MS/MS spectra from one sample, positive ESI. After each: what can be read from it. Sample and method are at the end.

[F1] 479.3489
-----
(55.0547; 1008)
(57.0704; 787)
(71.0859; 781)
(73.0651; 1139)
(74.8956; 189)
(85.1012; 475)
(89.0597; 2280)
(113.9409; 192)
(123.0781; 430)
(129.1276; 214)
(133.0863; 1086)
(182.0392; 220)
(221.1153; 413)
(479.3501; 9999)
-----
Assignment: Composition C30H48NaO3+; not identified further. Another ion of the same compound would help confirm this. Observed at 388 s.
Peak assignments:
- 479.3501 C30H48NaO3+ precursor
- 221.1153 C11H18NaO3+
- 129.1276 C8H17O+
- 123.0781 C6H12NaO+
- 85.1012 C6H13+
- 73.0651 C4H9O+
- 71.0859 C5H11+
- 57.0704 C4H9+
- 55.0547 C4H7+

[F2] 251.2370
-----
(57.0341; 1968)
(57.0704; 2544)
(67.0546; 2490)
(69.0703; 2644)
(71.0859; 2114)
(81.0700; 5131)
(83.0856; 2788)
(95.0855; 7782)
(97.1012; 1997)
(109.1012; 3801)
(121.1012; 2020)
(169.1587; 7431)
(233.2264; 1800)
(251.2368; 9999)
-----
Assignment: C17H31O+; most likely C17H30O as [M+H]+. No structure assigned. Observed at 395 s.
Peak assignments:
- 251.2368 C17H31O+ precursor
- 233.2264 C17H29+ (loss of H2O)
- 169.1587 C11H21O+ (loss of C6H10)
- 121.1012 C9H13+
- 109.1012 C8H13+
- 97.1012 C7H13+
- 95.0855 C7H11+
- 83.0856 C6H11+
- 81.0700 C6H9+
- 71.0859 C5H11+
- 69.0703 C5H9+
- 67.0546 C5H7+
- 57.0704 C4H9+
- 57.0341 C3H5O+
Ranked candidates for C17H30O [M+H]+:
- CCCCCCCCC(=O)C=CC1CCCCC1 (in silico) (0.11)
- something else (0.89)

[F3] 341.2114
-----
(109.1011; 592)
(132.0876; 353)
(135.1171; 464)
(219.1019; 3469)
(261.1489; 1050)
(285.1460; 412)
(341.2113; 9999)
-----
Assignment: Composition C22H29O3+; not identified further. Observed at 392 s.
Peak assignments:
- 341.2113 C22H29O3+ precursor
- 261.1489 C16H21O3+ (loss of C6H8)
- 219.1019 C13H15O3+
- 135.1171 C10H15+
- 109.1011 C8H13+
Ranked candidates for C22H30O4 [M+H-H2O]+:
- delta(9)-Tetrahydrocannabinolic acid, CCCCCc1cc2c(c(O)c1C(=O)O)C1C=C(C)CCC1C(C)(C)O2 (0.29)
- Cannabidiolic acid, C=C(C)C1CCC(C)=CC1c1c(O)cc(CCCCC)c(C(=O)O)c1O (0.25)
- Thca-b, CCCCCc1cc(O)c2c(c1C(=O)O)OC(C)(C)C1CCC(C)=CC21 (0.04)
- something else (0.42)

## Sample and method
Sample origin: Homo sapiens
Acquired on: Q Exactive
Preparation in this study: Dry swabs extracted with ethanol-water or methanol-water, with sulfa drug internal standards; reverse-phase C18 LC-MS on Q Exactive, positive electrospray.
Run details: material: nasal cavity swab; time: day 18; treatment: bacteriophage therapy with antibiotics; extract: ethanol-water (1:1); method: C18 reverse phase, positive ESI, Q Exactive; clinical group: Staphylococcus aureus device infection
Dataset: Bacteriophage
